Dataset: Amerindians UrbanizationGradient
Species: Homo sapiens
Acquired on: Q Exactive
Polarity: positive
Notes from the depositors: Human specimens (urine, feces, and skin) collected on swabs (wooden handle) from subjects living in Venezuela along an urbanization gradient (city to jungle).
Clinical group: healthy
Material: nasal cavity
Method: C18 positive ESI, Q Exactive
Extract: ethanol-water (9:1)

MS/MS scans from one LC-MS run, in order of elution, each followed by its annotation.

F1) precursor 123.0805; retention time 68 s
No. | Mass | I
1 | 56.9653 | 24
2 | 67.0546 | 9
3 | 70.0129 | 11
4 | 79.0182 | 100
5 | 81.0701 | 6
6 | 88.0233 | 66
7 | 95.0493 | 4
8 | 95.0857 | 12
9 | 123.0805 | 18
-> C8H11O+; most likely C8H10O as [M+H]+. No structure assigned. Estimated probability 0.98.
Peaks: 95.0857 = C7H11+ (loss of CO) | 95.0493 = C6H7O+ (loss of C2H4) | 81.0701 = C6H9+ (loss of C2H2O) | 79.0182 = C5H3O+ (loss of C3H8) | 67.0546 = C5H7+ (loss of C3H4O)

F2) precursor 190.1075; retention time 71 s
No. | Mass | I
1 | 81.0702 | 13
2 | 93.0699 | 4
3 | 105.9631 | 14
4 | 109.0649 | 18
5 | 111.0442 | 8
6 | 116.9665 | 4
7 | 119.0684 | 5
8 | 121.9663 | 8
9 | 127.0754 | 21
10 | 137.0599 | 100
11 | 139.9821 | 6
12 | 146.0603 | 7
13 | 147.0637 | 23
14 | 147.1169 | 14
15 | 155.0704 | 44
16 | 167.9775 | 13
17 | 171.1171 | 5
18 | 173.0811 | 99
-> C8H16NO4+; most likely C8H12O4 as [M+NH4]+. No structure assigned. Estimated probability 0.98.
Peaks: 173.0811 = C8H13O4+ (loss of NH3) | 155.0704 = C8H11O3+ (loss of H2O + NH3) | 137.0599 = C8H9O2+ (loss of 2 H2O + NH3) | 127.0754 = C7H11O2+ (loss of CH5NO2) | 111.0442 = C6H7O2+ (loss of C2H9NO2) | 109.0649 = C7H9O+ (loss of CH7NO3) | 93.0699 = C7H9+ (loss of CH7NO4) | 81.0702 = C6H9+ (loss of C2H7NO4)

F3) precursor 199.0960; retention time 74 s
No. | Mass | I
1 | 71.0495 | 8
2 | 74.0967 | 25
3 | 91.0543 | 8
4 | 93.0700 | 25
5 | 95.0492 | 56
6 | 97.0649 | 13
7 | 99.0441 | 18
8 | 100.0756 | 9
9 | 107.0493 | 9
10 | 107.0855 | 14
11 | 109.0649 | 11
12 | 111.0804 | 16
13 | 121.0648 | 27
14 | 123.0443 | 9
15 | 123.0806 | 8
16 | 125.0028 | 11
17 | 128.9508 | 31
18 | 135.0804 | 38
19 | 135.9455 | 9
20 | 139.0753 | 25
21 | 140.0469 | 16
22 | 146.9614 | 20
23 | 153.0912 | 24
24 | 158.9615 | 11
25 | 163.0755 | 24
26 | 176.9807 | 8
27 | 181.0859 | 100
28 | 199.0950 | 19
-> C10H15O4+; most likely C10H14O4 as [M+H]+. No structure assigned. Estimated probability 0.83.
Peaks: 199.0950 = C10H15O4+ (precursor) | 181.0859 = C10H13O3+ (loss of H2O) | 163.0755 = C10H11O2+ (loss of 2 H2O) | 153.0912 = C9H13O2+ (loss of CH2O2) | 140.0469 = C7H8O3+• | 139.0753 = C8H11O2+ (loss of C2H4O2) | 123.0443 = C7H7O2+ (loss of C3H8O2) | 121.0648 = C8H9O+ (loss of C2H6O3) | 111.0804 = C7H11O+ (loss of C3H4O3) | 109.0649 = C7H9O+ (loss of C3H6O3) | 107.0855 = C8H11+ (loss of C2H4O4) | 107.0493 = C7H7O+ (loss of C3H8O3) | 99.0441 = C5H7O2+ (loss of C5H8O2) | 97.0649 = C6H9O+ (loss of C4H6O3) | 95.0492 = C6H7O+ (loss of C4H8O3) | 93.0700 = C7H9+ (loss of C3H6O4) | 91.0543 = C7H7+ (loss of C3H8O4) | 71.0495 = C4H7O+ (loss of C6H8O3)
